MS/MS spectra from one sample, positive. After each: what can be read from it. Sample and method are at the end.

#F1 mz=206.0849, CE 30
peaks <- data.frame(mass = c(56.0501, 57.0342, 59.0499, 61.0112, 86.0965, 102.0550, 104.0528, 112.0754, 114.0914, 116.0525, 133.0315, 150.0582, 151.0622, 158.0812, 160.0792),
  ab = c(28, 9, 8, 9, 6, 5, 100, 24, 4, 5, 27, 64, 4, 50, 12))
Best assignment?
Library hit: C(C)C(=O)NC(CCSC)C(=O)O; C8H15NO3S; [M+H]+. Elutes at 356 s.
Assigned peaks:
- 56.0501 C3H6N+ loss of C5H10O3S
- 57.0342 C3H5O+ loss of C5H11NO2S
- 61.0112 C2H5S+ loss of C6H11NO3
- 102.0550 C4H8NO2+ loss of C4H8OS
- 104.0528 C4H10NS+ loss of C4H6O3
- 112.0754 C6H10NO+ loss of C2H6O2S
- 133.0315 C5H9O2S+ loss of C3H7NO
- 150.0582 C5H12NO2S+ loss of C3H4O
- 158.0812 C7H12NO3+ loss of CH4S
- 160.0792 C7H14NOS+ loss of CH2O2

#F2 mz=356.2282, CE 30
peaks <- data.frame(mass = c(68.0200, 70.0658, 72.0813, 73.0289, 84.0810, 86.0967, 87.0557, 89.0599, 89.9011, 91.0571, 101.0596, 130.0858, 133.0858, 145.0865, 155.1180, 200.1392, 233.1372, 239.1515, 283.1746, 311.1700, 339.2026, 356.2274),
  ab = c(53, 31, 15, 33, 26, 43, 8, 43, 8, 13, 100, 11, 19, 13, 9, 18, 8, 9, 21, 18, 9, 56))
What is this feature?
Ion formula C15H34NO8+; adduct and structure open. (p = 0.98). Elutes at 357 s.
Assigned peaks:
- 73.0289 C3H5O2+
- 89.0599 C4H9O2+
- 101.0596 C5H9O2+
- 145.0865 C7H13O3+
- 283.1746 C12H27O7+ loss of C3H7NO
- 311.1700 C13H27O8+ loss of C2H7N
- 339.2026 C15H31O8+ loss of NH3
- 356.2274 precursor

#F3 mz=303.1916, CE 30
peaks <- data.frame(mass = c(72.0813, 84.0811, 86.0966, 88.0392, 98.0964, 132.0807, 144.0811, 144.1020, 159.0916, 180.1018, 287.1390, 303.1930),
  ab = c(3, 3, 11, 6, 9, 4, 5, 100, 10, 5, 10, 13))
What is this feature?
Ion C14H27N2O5+, likely [M+H]+ of C14H26N2O5; structure open. Likely class: Carboxylic acids and derivatives. (p = 0.93). Elutes at 359 s.
Assigned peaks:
- 86.0966 C5H12N+
- 88.0392 C3H6NO2+
- 98.0964 C6H12N+
- 144.0811 C10H10N+ loss of C4H17NO5
- 144.1020 C7H14NO2+ loss of C7H13NO3
- 159.0916 C10H11N2+ loss of C4H16O5
- 303.1930 precursor

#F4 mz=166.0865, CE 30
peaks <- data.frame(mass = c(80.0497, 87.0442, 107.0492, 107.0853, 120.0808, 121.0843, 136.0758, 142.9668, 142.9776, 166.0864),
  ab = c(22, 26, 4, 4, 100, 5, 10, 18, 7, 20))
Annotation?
Ion C9H12NO2+, likely [M+H]+ of C9H11NO2; structure open. (p = 1.00). Elutes at 360 s.
Assigned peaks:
- 80.0497 C5H6N+ loss of C4H6O2
- 87.0442 C4H7O2+ loss of C5H5N
- 107.0492 C7H7O+ loss of C2H5NO
- 120.0808 C8H10N+ loss of CH2O2
- 136.0758 C8H10NO+ loss of CH2O
- 166.0864 precursor
Structure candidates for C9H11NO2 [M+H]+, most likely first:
- Phenylalanine, NC(Cc1ccccc1)C(=O)O, p=0.32
- something else, p=0.68

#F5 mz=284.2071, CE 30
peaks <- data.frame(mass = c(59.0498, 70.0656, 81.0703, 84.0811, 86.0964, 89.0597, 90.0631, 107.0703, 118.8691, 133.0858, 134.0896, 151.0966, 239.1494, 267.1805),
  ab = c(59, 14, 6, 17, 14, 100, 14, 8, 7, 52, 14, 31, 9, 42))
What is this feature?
Ion C12H30NO6+, likely [M+NH4]+ of C12H26O6; structure open. Likely class: Organooxygen compounds. (p = 0.93). Elutes at 361 s.
Assigned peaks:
- 59.0498 C3H7O+
- 81.0703 C6H9+
- 89.0597 C4H9O2+ loss of C8H21NO4
- 107.0703 C4H11O3+ loss of C8H19NO3
- 151.0966 C6H15O4+ loss of C6H15NO2
- 239.1494 C10H23O6+ loss of C2H7N
- 267.1805 C12H27O6+ loss of NH3
Structure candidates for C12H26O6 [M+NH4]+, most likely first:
- CC(CO)OCC(C)OCCOCCOCCO (in silico), p=0.05
- CC(O)COC(C)COCCOCCOCCO (in silico), p=0.05
- COCCOCCOCCOCCOC(C)CO, p=0.03
- something else, p=0.87

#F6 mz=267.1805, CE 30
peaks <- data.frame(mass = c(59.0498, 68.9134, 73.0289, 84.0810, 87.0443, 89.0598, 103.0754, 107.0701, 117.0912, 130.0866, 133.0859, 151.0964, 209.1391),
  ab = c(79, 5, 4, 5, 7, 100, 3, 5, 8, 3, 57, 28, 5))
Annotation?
Ion C12H27O6+, likely [M+H]+ of C12H26O6; structure open. Likely class: Organooxygen compounds. (p = 0.96). Elutes at 362 s.
Assigned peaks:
- 59.0498 C3H7O+
- 73.0289 C3H5O2+ loss of C9H22O4
- 87.0443 C4H7O2+ loss of C8H20O4
- 89.0598 C4H9O2+ loss of C8H18O4
- 107.0701 C4H11O3+ loss of C8H16O3
- 117.0912 C6H13O2+ loss of C6H14O4
- 151.0964 C6H15O4+ loss of C6H12O2
- 209.1391 C9H21O5+ loss of C3H6O
Structure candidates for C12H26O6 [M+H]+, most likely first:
- CC(O)COCCOCCOCCOCC(C)O, p=0.08
- CC(CO)OCCOCCOCCOC(C)CO, p=0.05
- OCCCOCCOCCOCCOCCCO, p=0.05
- CC(CO)OCC(C)OCCOCCOCCO (in silico), p=0.04
- CC(O)COC(C)COCCOCCOCCO (in silico), p=0.03
- something else, p=0.75

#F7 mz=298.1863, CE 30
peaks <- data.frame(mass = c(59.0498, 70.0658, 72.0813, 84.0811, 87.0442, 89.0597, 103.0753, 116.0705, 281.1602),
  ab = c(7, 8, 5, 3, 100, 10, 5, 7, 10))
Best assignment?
Ion C12H28NO7+, likely [M+NH4]+ of C12H24O7; structure open. (p = 0.97). Elutes at 364 s.
Assigned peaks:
- 59.0498 C3H7O+
- 87.0442 C4H7O2+
- 89.0597 C4H9O2+
- 103.0753 C5H11O2+ loss of C7H17NO5
- 281.1602 C12H25O7+ loss of NH3

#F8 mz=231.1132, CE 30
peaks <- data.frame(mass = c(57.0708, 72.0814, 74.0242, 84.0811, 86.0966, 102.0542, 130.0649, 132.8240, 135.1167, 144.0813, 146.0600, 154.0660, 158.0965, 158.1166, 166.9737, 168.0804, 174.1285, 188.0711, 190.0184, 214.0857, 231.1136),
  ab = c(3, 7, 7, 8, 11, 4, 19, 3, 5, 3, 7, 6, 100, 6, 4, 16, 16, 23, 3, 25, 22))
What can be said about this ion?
Tentative: Tetrahydroharman-3-carboxylic acid (C13H14N2O2, [M+H]+), CC1NC(C(=O)O)Cc2c1[nH]c1ccccc21, or a close isomer. (Harmala alkaloids). Elutes at 364 s.
Assigned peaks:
- 74.0242 C2H4NO2+ loss of C11H11N
- 102.0542 C4H8NO2+ loss of C9H7N
- 130.0649 C9H8N+ loss of C4H7NO2
- 144.0813 C10H10N+ loss of C3H5NO2
- 146.0600 C9H8NO+ loss of C4H7NO
- 154.0660 C11H8N+ loss of C2H7NO2
- 158.0965 C11H12N+ loss of C2H3NO2
- 168.0804 C12H10N+ loss of CH5NO2
- 188.0711 C11H10NO2+ loss of C2H5N
- 214.0857 C13H12NO2+ loss of NH3
- 231.1136 precursor

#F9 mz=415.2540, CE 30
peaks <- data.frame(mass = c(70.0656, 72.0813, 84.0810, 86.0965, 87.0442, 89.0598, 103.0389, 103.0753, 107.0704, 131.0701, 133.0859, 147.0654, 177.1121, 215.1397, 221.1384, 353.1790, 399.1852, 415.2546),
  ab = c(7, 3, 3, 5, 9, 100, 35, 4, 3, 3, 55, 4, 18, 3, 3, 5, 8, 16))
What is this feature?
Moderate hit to Nonaethylene glycol, OCCOCCOCCOCCOCCOCCOCCOCCOCCO; C18H38O10 as [M+H]+. The formula is firmer than the structure. (Organic oxygen compounds > Organooxygen compounds). Elutes at 365 s.
Assigned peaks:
- 87.0442 C4H7O2+
- 89.0598 C4H9O2+
- 107.0704 C4H11O3+
- 131.0701 C6H11O3+
- 177.1121 C8H17O4+
- 221.1384 C10H21O5+ loss of C8H18O5
- 415.2546 precursor

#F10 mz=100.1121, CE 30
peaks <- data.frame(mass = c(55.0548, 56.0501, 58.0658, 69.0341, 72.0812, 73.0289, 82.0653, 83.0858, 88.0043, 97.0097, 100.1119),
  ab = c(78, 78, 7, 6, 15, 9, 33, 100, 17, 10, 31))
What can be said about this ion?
Ion C6H14N+, likely [M+H]+ of C6H13N; structure open. (p = 0.98). Elutes at 366 s.
Assigned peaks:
- 55.0548 C4H7+ loss of C2H7N
- 56.0501 C3H6N+ loss of C3H8
- 58.0658 C3H8N+ loss of C3H6
- 72.0812 C4H10N+ loss of C2H4
- 83.0858 C6H11+ loss of NH3
- 100.1119 precursor
Structure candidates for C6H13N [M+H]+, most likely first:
- Cyclohexylamine, NC1CCCCC1, p=0.44
- something else, p=0.56

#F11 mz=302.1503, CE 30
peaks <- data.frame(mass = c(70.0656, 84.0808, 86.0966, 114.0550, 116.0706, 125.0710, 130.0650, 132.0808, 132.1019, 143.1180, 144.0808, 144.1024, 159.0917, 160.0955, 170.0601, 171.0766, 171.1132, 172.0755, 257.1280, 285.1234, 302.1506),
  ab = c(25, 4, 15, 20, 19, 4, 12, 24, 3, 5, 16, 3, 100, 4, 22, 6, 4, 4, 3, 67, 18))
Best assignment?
Level 3: C16H19N3O3 | [M+H]+ | trp-pro or isomer | NC(Cc1c[nH]c2ccccc12)C(=O)N1CCCC1C(=O)O. Elutes at 366 s.
Assigned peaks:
- 132.0808 C9H10N+ loss of C7H10N2O3
- 144.0808 C10H10N+ loss of C6H10N2O3
- 159.0917 C10H11N2+ loss of C6H9NO3
- 170.0601 C11H8NO+ loss of C5H12N2O2
- 257.1280 C15H17N2O2+ loss of CH3NO
- 285.1234 C16H17N2O3+ loss of NH3
- 302.1506 precursor

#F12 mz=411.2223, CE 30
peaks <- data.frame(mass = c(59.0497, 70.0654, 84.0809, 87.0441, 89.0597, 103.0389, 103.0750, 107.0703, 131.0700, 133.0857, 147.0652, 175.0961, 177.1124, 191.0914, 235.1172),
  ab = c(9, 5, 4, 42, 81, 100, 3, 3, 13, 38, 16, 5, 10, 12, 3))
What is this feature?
Ion formula C18H35O10+; adduct and structure open. (p = 0.99). Elutes at 371 s.
Assigned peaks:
- 59.0497 C3H7O+
- 87.0441 C4H7O2+
- 89.0597 C4H9O2+
- 103.0389 C4H7O3+
- 131.0700 C6H11O3+
- 147.0652 C6H11O4+
- 175.0961 C8H15O4+
- 177.1124 C8H17O4+
- 191.0914 C8H15O5+

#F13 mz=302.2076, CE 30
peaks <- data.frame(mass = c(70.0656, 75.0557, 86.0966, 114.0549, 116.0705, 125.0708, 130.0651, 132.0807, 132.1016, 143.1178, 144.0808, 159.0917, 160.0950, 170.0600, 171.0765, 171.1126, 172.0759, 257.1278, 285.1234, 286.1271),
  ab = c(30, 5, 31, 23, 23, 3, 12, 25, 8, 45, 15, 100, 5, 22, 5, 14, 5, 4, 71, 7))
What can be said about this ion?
Ion C14H28N3O4+, likely [M+H]+ of C14H27N3O4; structure open. (p = 0.91). Elutes at 377 s.
Assigned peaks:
- 70.0656 C4H8N+
- 75.0557 C2H7N2O+
- 86.0966 C5H12N+
- 114.0549 C5H8NO2+ loss of C9H20N2O2
- 116.0705 C5H10NO2+ loss of C9H18N2O2
- 130.0651 C9H8N+ loss of C5H20N2O4
- 132.0807 C9H10N+ loss of C5H18N2O4
- 132.1016 C6H14NO2+ loss of C8H14N2O2
- 143.1178 C7H15N2O+ loss of C7H13NO3
- 144.0808 C10H10N+ loss of C4H18N2O4
- 159.0917 C10H11N2+ loss of C4H17NO4
- 171.0765 C7H11N2O3+ loss of C7H17NO
- 171.1126 C8H15N2O2+ loss of C6H13NO2

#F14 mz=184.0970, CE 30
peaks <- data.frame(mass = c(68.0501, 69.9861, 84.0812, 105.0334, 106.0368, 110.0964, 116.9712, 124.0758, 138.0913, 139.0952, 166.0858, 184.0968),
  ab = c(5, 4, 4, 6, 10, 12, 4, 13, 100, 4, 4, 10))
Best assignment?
Ion C9H14NO3+, likely [M+H]+ of C9H13NO3; structure open. (p = 0.77). Elutes at 377 s.
Assigned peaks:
- 68.0501 C4H6N+ loss of C5H8O3
- 105.0334 C7H5O+ loss of C2H9NO2
- 110.0964 C7H12N+ loss of C2H2O3
- 124.0758 C7H10NO+ loss of C2H4O2
- 138.0913 C8H12NO+ loss of CH2O2
- 166.0858 C9H12NO2+ loss of H2O
- 184.0968 precursor
Structure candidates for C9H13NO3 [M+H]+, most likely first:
- 2-(hex-5-ynoylamino)propanoic acid, C#CCCCC(=O)NC(C)C(=O)O, p=0.15
- 1-(2-methylprop-2-enoyl)pyrrolidine-2-carboxylic acid, C=C(C)C(=O)N1CCCC1C(=O)O, p=0.04
- something else, p=0.81

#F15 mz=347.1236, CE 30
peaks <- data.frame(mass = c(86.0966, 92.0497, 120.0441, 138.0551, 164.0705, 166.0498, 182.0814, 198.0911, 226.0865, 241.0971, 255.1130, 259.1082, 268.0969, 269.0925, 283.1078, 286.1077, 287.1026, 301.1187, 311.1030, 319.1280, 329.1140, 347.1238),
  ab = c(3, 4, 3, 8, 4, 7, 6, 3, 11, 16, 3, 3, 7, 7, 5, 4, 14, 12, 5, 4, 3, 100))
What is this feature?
Ion C17H19N2O6+, likely [M+H]+ of C17H18N2O6; structure open. (p = 0.81). Elutes at 380 s.
Assigned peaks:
- 86.0966 C5H12N+
- 92.0497 C6H6N+
- 120.0441 C7H6NO+
- 138.0551 C7H8NO2+
- 164.0705 C9H10NO2+ loss of C8H9NO4
- 166.0498 C8H8NO3+ loss of C9H11NO3
- 182.0814 C9H12NO3+ loss of C8H7NO3
- 198.0911 C13H12NO+ loss of C4H7NO5
- 226.0865 C14H12NO2+ loss of C3H7NO4
- 241.0971 C14H13N2O2+ loss of C3H6O4
- 255.1130 C15H15N2O2+ loss of C2H4O4
- 259.1082 C14H15N2O3+ loss of C3H4O3
- 268.0969 C16H14NO3+ loss of CH5NO3
- 269.0925 C15H13N2O3+ loss of C2H6O3
- 283.1078 C16H15N2O3+ loss of CH2O2 + H2O
- 286.1077 C16H16NO4+ loss of CH3NO2
- 287.1026 C15H15N2O4+ loss of C2H4O2
- 301.1187 C16H17N2O4+ loss of CH2O2
- 311.1030 C17H15N2O4+ loss of 2 H2O
- 319.1280 C16H19N2O5+ loss of CO
- 329.1140 C17H17N2O5+ loss of H2O
- 347.1238 precursor

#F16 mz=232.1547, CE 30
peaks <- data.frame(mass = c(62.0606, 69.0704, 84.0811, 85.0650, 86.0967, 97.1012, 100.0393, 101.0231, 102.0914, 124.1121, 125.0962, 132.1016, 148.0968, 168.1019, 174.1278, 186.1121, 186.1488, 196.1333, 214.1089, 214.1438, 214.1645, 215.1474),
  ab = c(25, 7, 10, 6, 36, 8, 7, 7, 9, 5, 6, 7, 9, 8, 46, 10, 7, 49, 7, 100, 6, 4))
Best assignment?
Ion formula C11H22NO4+; adduct and structure open. (p = 0.99). Elutes at 381 s.
Assigned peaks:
- 62.0606 C2H8NO+ loss of C9H14O3
- 69.0704 C5H9+ loss of C6H13NO4
- 84.0811 C5H10N+ loss of C6H12O4
- 85.0650 C5H9O+ loss of C6H13NO3
- 86.0967 C5H12N+ loss of C6H10O4
- 97.1012 C7H13+ loss of C4H9NO4
- 100.0393 C4H6NO2+ loss of C7H16O2
- 101.0231 C4H5O3+ loss of C7H17NO
- 102.0914 C5H12NO+ loss of C6H10O3
- 124.1121 C8H14N+ loss of C3H8O4
- 125.0962 C8H13O+ loss of C3H9NO3
- 132.1016 C6H14NO2+ loss of C5H8O2
- 148.0968 C6H14NO3+ loss of C5H8O
- 168.1019 C9H14NO2+ loss of C2H8O2
- 186.1121 C9H16NO3+ loss of C2H6O
- 186.1488 C10H20NO2+ loss of CH2O2
- 196.1333 C11H18NO2+ loss of 2 H2O
- 214.1438 C11H20NO3+ loss of H2O

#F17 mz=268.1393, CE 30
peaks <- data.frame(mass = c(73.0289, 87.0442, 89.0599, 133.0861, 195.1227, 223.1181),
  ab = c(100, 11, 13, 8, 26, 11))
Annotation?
Ion formula C10H22NO7+; adduct and structure open. Likely class: Carboxylic acids and derivatives. (p = 0.99). Elutes at 382 s.
Assigned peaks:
- 73.0289 C3H5O2+ loss of C7H17NO5
- 87.0442 C4H7O2+ loss of C6H15NO5
- 89.0599 C4H9O2+ loss of C6H13NO5
- 195.1227 C8H19O5+ loss of C2H3NO2
- 223.1181 C9H19O6+ loss of CH3NO

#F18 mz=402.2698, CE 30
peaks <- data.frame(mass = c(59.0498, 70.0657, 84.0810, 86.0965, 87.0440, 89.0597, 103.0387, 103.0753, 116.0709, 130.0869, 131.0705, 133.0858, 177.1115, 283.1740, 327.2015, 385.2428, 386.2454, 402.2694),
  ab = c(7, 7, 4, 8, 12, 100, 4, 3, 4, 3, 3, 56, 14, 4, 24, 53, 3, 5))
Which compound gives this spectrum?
Ion C17H40NO9+, likely [M+NH4]+ of C17H36O9; structure open. Likely class: Organooxygen compounds. (p = 0.93). Elutes at 382 s.
Assigned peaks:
- 59.0498 C3H7O+
- 87.0440 C4H7O2+
- 89.0597 C4H9O2+
- 177.1115 C8H17O4+
- 327.2015 C14H31O8+ loss of C3H9NO
- 385.2428 C17H37O9+ loss of NH3
- 402.2694 precursor
Structure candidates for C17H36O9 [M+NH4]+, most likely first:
- COCCOCCOCCOCCOCCOCCOCCOCCO, p=0.23
- OCCOCCOCCOCCCOCCOCCOCCOCCO (in silico), p=0.06
- OCCOCCOCCCOCCOCCOCCOCCOCCO (in silico), p=0.03
- something else, p=0.68

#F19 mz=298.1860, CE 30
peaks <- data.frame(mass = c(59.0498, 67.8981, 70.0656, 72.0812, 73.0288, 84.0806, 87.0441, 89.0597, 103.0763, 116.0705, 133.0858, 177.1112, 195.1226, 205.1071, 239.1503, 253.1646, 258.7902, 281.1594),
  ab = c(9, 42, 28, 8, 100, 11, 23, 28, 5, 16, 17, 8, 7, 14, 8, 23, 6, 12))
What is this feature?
Ion formula C12H28NO7+; adduct and structure open. (p = 0.99). Elutes at 385 s.
Assigned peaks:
- 59.0498 C3H7O+
- 73.0288 C3H5O2+
- 87.0441 C4H7O2+
- 89.0597 C4H9O2+
- 103.0763 C5H11O2+ loss of C7H17NO5
- 177.1112 C8H17O4+ loss of C4H11NO3
- 195.1226 C8H19O5+ loss of C4H9NO2
- 205.1071 C9H17O5+ loss of C3H11NO2
- 253.1646 C11H25O6+ loss of CH3NO
- 281.1594 C12H25O7+ loss of NH3

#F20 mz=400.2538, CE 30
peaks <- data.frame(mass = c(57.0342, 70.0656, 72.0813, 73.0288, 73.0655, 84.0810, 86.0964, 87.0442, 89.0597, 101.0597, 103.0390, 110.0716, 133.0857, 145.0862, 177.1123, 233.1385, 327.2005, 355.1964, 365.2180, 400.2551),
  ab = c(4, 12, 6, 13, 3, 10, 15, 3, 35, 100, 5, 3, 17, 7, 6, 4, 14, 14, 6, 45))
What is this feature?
Ion C17H38NO9+, likely [M+NH4]+ of C17H34O9; structure open. (p = 0.98). Elutes at 385 s.
Assigned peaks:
- 57.0342 C3H5O+
- 73.0288 C3H5O2+
- 89.0597 C4H9O2+
- 101.0597 C5H9O2+
- 103.0390 C4H7O3+
- 145.0862 C7H13O3+
- 177.1123 C8H17O4+
- 327.2005 C14H31O8+ loss of C3H7NO
- 355.1964 C15H31O9+ loss of C2H7N
- 365.2180 C17H33O8+ loss of H2O + NH3
- 400.2551 precursor
Structure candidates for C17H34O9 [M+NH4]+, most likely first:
- OCCOCCOCCOCCOCCOCCOCCOCC1CO1, p=0.08
- CCC(=O)OCCOCCOCCOCCOCCOCCOCCO (in silico), p=0.06
- CCOC(=O)CCOCCOCCOCCOCCOCCOCCO, p=0.04
- O=CCCOCCOCCOCCOCCOCCOCCOCCO (in silico), p=0.04
- CC(=O)COCCOCCOCCOCCOCCOCCOCCO (in silico), p=0.03
- something else, p=0.75

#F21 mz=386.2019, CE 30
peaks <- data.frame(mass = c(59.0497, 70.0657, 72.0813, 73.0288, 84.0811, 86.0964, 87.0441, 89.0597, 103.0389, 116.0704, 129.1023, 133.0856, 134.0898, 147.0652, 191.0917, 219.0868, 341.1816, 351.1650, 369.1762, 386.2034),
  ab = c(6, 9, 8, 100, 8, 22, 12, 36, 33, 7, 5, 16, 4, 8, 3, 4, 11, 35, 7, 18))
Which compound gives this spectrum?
Ion formula C15H32NO10+; adduct and structure open. Likely class: Carboxylic acids and derivatives. (p = 0.98). Elutes at 385 s.
Assigned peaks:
- 59.0497 C3H7O+
- 73.0288 C3H5O2+
- 87.0441 C4H7O2+
- 89.0597 C4H9O2+
- 103.0389 C4H7O3+
- 147.0652 C6H11O4+
- 341.1816 C14H29O9+ loss of CH3NO
- 351.1650 C15H27O9+ loss of H2O + NH3
- 369.1762 C15H29O10+ loss of NH3
- 386.2034 precursor

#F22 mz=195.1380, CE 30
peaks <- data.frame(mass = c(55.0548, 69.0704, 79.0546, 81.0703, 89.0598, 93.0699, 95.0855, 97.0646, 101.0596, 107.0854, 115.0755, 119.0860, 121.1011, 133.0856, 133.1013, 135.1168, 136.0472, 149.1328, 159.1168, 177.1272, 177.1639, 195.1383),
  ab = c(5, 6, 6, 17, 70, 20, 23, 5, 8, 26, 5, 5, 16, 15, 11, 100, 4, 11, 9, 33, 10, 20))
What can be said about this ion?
Ion C12H19O2+, likely [M+H]+ of C12H18O2; structure open. (p = 0.87). Elutes at 386 s.
Assigned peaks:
- 55.0548 C4H7+ loss of C8H12O2
- 69.0704 C5H9+ loss of C7H10O2
- 79.0546 C6H7+ loss of C6H12O2
- 81.0703 C6H9+ loss of C6H10O2
- 93.0699 C7H9+ loss of C5H10O2
- 95.0855 C7H11+ loss of C5H8O2
- 97.0646 C6H9O+ loss of C6H10O
- 101.0596 C5H9O2+ loss of C7H10
- 107.0854 C8H11+ loss of C4H8O2
- 115.0755 C6H11O2+ loss of C6H8
- 119.0860 C9H11+ loss of C3H8O2
- 121.1011 C9H13+ loss of C3H6O2
- 135.1168 C10H15+ loss of C2H4O2
- 149.1328 C11H17+ loss of CH2O2
- 159.1168 C12H15+ loss of 2 H2O
- 177.1272 C12H17O+ loss of H2O
- 195.1383 precursor

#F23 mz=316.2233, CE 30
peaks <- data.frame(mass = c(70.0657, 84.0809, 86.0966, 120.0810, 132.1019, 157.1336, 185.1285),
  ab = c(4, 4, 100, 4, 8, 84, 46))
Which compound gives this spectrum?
Ion C15H30N3O4+, likely [M+H]+ of C15H29N3O4; structure open. (p = 1.00). Elutes at 386 s.
Assigned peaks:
- 84.0809 C5H10N+
- 86.0966 C5H12N+
- 132.1019 C6H14NO2+ loss of C9H16N2O2
- 157.1336 C8H17N2O+ loss of C7H13NO3
- 185.1285 C9H17N2O2+ loss of C6H13NO2
Structure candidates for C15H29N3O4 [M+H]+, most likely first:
- Ala-Ile-Ile, CCC(C)C(NC(=O)C(NC(=O)C(C)N)C(C)CC)C(=O)O, p=0.08
- Ala-Ile-Leu, CCC(C)C(NC(=O)C(C)N)C(=O)NC(CC(C)C)C(=O)O, p=0.06
- Ala-Leu-Ile, CCC(C)C(NC(=O)C(CC(C)C)NC(=O)C(C)N)C(=O)O, p=0.05
- Ala-Leu-Leu, CC(C)CC(NC(=O)C(CC(C)C)NC(=O)C(C)N)C(=O)O, p=0.03
- something else, p=0.78

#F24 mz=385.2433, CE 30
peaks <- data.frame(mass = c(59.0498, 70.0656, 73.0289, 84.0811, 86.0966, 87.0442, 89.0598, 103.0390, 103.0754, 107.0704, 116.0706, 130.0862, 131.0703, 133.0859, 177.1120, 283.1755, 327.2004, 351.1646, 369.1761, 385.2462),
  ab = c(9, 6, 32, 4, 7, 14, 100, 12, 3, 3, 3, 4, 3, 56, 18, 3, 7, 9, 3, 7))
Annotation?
Ion C17H37O9+, likely [M+H]+ of C17H36O9; structure open. Likely class: Organooxygen compounds. (p = 0.92). Elutes at 387 s.
Assigned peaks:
- 59.0498 C3H7O+
- 73.0289 C3H5O2+
- 87.0442 C4H7O2+
- 89.0598 C4H9O2+
- 103.0390 C4H7O3+
- 177.1120 C8H17O4+
- 327.2004 C14H31O8+ loss of C3H6O
- 385.2462 precursor
Structure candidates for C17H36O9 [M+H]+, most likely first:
- COCCOCCOCCOCCOCCOCCOCCOCCO, p=0.15
- CC(CO)OCCOCCOCCOCCOCCOCCOCCO (in silico), p=0.08
- CC(O)COCCOCCOCCOCCOCCOCCOCCO, p=0.05
- OCCCOCCOCCOCCOCCOCCOCCOCCO (in silico), p=0.03
- something else, p=0.69

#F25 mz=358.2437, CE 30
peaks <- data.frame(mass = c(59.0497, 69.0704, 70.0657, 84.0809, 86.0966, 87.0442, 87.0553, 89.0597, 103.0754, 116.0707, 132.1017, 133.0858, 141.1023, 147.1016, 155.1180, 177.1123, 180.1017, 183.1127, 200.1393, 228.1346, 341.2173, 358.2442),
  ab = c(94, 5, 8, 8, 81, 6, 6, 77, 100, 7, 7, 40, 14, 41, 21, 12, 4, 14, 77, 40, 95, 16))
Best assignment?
Ion formula C15H36NO8+; adduct and structure open. Likely class: Organooxygen compounds. (p = 1.00). Elutes at 387 s.
Assigned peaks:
- 59.0497 C3H7O+
- 69.0704 C5H9+
- 87.0442 C4H7O2+
- 89.0597 C4H9O2+
- 103.0754 C5H11O2+
- 147.1016 C7H15O3+
- 177.1123 C8H17O4+ loss of C7H19NO4
- 180.1017 C10H14NO2+ loss of C5H22O6
- 341.2173 C15H33O8+ loss of NH3
- 358.2442 precursor

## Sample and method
Instrument: Thermo Scientific Q Exactive Plus
Accession: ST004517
